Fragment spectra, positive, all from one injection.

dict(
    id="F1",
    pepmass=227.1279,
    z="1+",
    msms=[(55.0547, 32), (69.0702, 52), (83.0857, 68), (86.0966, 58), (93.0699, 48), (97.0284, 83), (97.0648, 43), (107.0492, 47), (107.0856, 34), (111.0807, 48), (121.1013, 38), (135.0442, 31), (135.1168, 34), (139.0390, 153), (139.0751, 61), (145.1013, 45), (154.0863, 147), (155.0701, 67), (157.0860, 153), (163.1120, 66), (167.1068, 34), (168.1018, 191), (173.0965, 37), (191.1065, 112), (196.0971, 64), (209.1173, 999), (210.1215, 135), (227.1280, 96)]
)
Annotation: Ion C12H19O4+, likely [M+H]+ of C12H18O4; structure open. Estimated probability 0.87. Retention time: 2.6 min.

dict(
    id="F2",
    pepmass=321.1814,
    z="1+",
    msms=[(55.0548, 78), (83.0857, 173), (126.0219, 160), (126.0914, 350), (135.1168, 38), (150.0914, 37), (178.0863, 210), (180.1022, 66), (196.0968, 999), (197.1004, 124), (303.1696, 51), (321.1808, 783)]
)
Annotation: Ion formula probably C17H25N2O4+. Estimated probability 0.81. Retention time: 2.6 min.

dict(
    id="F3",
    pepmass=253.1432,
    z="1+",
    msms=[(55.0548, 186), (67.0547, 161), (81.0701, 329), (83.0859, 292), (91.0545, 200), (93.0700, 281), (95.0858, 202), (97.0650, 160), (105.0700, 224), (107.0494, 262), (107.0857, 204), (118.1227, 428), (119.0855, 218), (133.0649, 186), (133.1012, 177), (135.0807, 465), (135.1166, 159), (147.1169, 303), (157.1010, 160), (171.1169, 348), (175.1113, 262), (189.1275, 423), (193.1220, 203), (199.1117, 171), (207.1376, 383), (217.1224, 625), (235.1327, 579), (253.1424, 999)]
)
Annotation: The ion is C14H21O4+. Estimated probability 1.00. Retention time: 2.6 min.

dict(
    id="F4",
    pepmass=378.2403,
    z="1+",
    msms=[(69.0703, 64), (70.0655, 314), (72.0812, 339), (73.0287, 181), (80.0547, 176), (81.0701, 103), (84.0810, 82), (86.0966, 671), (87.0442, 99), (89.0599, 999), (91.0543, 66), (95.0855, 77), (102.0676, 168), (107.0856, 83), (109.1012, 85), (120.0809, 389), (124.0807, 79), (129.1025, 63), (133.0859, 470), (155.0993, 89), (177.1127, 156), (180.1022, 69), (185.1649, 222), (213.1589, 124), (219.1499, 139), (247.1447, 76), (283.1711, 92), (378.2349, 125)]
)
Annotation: Ion C20H32N3O4+, likely [M+H]+ of C20H31N3O4; structure open. Class: Polypeptides. Estimated probability 0.95. Retention time: 2.7 min.

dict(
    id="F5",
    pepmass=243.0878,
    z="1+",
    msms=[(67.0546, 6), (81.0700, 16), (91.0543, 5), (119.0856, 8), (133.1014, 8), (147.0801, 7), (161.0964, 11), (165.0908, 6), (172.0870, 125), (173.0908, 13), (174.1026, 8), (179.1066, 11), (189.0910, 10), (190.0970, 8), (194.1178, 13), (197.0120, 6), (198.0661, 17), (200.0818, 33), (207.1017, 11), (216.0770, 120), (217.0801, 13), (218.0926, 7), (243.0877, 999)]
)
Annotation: Best structure, with high confidence: lumichrome, Cc1cc2nc3[nH]c(=O)[nH]c(=O)c3nc2cc1C (C12H10N4O2, [M+H]+). Class: Pteridines and derivatives. Estimated probability 0.91. Retention time: 2.7 min.
Possible structures for C12H10N4O2 [M+H]+ (probability): lumichrome, Cc1cc2nc3[nH]c(=O)[nH]c(=O)c3nc2cc1C 91%; none of these 9%

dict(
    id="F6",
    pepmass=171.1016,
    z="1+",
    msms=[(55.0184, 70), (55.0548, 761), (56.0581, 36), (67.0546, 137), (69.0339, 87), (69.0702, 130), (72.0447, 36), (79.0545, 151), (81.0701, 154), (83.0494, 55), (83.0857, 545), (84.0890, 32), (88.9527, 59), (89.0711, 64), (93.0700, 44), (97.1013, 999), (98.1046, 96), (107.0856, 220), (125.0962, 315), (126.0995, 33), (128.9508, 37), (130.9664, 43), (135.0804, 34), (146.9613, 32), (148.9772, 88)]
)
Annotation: The ion is C9H15O3+. Class: Lactones. Estimated probability 1.00. Retention time: 2.8 min.

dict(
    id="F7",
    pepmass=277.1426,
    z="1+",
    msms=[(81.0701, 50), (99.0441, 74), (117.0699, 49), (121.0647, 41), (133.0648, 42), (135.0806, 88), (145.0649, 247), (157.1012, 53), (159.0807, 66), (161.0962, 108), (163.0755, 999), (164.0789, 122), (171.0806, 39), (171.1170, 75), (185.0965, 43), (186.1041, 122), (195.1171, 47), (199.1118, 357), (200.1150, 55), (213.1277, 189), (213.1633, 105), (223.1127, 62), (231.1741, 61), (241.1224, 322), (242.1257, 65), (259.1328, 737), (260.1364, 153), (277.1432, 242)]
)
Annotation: The ion is C16H21O4+. Estimated probability 1.00. Retention time: 2.8 min.

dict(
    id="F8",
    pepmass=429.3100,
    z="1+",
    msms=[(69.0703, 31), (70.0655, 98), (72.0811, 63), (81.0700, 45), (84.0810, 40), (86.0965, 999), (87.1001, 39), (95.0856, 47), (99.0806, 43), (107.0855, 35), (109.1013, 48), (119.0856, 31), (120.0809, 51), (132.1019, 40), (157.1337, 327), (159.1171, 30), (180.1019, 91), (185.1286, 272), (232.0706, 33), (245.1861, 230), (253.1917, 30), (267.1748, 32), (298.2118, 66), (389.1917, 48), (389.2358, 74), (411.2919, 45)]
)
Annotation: Ion C21H41N4O5+, likely [M+H]+ of C21H40N4O5; structure open. Estimated probability 0.96. Retention time: 2.8 min.

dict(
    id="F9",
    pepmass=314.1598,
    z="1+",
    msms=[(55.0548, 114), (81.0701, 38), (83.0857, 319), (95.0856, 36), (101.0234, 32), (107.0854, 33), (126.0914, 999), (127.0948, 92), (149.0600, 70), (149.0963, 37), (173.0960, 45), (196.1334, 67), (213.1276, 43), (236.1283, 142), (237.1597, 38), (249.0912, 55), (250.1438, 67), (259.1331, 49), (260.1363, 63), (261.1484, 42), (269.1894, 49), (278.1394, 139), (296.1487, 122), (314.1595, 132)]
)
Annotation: The ion is C15H24NO6+. Class: Carboxylic acids and derivatives. Estimated probability 0.97. Retention time: 2.8 min.

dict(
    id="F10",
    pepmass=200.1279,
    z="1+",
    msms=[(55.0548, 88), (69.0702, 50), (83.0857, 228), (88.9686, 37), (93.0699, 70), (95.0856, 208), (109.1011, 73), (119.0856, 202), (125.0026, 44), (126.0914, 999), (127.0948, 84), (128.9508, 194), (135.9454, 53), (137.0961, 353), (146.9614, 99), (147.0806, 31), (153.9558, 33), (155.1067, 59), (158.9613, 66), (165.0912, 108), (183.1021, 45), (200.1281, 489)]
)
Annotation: Ion C10H18NO3+, likely [M+H]+ of C10H17NO3; structure open. Estimated probability 0.94. Retention time: 2.8 min.

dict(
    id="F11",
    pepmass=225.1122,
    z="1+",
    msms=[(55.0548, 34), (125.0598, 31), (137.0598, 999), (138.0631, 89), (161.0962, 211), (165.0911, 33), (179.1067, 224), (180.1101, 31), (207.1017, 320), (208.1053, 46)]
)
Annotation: Ion C12H17O4+, likely [M+H]+ of C12H16O4; structure open. Estimated probability 0.97. Retention time: 2.8 min.

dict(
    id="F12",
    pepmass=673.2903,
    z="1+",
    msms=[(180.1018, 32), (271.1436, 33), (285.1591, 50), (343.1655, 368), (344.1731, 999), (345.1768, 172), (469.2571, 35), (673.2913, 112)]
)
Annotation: Not annotated. Retention time: 2.9 min.

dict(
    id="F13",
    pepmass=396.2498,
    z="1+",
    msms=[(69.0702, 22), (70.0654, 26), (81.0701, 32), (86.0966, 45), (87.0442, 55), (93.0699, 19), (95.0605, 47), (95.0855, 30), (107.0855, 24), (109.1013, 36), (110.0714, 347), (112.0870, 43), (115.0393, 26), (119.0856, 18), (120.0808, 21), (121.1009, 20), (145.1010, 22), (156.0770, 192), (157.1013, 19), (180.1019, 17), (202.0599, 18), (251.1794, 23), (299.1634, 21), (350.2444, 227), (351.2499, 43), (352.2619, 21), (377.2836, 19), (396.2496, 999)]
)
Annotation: Ion C20H34N3O5+, likely [M+H]+ of C20H33N3O5; structure open. Class: Carboxylic acids and derivatives. Estimated probability 0.92. Retention time: 2.9 min.
Possible structures for C20H33N3O5 [M+H]+ (probability): O=C(O)CCCCCCCCCCCCC(=O)NC(Cc1cnc[nH]1)C(=O)O (in silico) 15%; CCCCCCCCCCOC(=O)CCC(=O)NC(Cc1cnc[nH]1)C(=O)O (in silico) 3%; none of these 82%

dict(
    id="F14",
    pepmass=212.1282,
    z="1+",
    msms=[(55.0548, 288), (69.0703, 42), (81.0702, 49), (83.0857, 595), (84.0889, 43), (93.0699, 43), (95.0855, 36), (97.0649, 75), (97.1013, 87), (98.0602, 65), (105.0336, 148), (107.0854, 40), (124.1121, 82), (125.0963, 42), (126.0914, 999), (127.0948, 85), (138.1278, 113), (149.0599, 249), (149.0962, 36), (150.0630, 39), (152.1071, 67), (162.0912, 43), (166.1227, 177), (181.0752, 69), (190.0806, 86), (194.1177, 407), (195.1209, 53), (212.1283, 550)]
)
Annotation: The ion is C11H18NO3+. Estimated probability 1.00. Retention time: 2.9 min.

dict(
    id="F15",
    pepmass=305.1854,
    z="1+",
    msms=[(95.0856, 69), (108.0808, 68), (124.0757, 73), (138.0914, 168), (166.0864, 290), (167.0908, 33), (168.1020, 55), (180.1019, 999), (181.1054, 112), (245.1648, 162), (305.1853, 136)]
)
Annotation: The ion is C17H25N2O3+. Estimated probability 0.98. Retention time: 2.9 min.

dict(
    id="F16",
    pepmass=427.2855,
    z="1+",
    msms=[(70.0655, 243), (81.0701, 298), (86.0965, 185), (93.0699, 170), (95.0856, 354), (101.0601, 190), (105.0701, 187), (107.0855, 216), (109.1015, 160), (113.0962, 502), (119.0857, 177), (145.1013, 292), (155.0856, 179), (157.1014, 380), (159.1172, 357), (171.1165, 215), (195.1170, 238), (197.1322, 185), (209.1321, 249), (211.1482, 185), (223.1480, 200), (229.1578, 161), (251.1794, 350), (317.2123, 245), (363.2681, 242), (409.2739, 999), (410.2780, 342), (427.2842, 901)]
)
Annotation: Precursor ion composition C27H39O4+; no structure assigned. Retention time: 2.9 min.

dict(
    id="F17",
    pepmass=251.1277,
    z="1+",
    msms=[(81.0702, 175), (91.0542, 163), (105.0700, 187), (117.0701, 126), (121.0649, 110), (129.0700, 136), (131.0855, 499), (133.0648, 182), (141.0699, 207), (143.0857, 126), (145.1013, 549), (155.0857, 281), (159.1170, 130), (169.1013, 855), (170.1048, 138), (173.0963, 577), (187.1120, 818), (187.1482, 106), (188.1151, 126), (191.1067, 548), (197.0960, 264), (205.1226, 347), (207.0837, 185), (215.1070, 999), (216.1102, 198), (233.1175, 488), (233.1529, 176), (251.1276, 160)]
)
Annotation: The ion is C14H19O4+. Estimated probability 1.00. Retention time: 2.9 min.

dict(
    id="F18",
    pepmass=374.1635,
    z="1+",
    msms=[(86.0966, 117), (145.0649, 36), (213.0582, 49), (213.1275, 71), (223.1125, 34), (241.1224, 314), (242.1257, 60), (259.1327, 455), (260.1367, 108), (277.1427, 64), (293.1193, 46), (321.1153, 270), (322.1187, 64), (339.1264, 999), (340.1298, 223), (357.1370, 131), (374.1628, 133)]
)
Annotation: Ion C17H28NO6S+, likely [M+NH4]+ of C17H24O6S; structure open. Estimated probability 0.96. Retention time: 2.9 min.

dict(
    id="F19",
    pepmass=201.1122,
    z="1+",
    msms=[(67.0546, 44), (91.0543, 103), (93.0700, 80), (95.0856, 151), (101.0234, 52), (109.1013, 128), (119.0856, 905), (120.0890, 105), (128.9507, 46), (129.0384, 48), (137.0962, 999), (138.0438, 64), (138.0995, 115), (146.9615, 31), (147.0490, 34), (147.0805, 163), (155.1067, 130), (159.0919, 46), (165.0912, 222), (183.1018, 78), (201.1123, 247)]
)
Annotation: The ion is C10H17O4+. Estimated probability 1.00. Retention time: 2.9 min.

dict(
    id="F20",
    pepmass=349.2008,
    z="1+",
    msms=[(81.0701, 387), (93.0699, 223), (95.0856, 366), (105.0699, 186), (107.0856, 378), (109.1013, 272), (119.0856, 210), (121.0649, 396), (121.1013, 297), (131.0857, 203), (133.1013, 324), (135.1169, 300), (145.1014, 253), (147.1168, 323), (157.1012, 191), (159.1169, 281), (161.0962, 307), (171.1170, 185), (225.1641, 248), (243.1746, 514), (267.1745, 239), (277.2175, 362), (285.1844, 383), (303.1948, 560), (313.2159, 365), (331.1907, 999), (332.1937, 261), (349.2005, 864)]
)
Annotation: The ion is C20H29O5+. Estimated probability 0.99. Retention time: 3.0 min.

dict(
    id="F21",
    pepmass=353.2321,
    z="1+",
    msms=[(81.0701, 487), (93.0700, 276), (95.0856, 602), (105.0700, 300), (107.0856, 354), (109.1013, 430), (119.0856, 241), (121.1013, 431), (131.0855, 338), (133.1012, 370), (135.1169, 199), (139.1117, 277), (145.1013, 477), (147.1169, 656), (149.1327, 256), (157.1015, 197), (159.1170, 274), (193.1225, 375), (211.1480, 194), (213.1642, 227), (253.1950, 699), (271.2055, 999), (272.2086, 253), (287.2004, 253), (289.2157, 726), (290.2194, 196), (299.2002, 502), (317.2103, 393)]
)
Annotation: The ion is C20H33O5+. Estimated probability 0.97. Retention time: 3.0 min.

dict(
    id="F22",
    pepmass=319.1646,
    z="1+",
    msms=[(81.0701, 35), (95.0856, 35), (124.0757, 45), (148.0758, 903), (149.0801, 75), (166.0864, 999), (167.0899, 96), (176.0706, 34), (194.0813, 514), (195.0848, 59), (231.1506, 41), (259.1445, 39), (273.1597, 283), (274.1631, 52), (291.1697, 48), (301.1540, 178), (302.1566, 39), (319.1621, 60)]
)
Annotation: Ion C17H23N2O4+, likely [M+H]+ of C17H22N2O4; structure open. Estimated probability 0.95. Retention time: 3.0 min.

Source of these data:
Organism or sample type: Rattus norvegicus
Acquired on: Q Exactive
Sample metadata: material: feces
Dataset: ONR RatStudy
MassIVE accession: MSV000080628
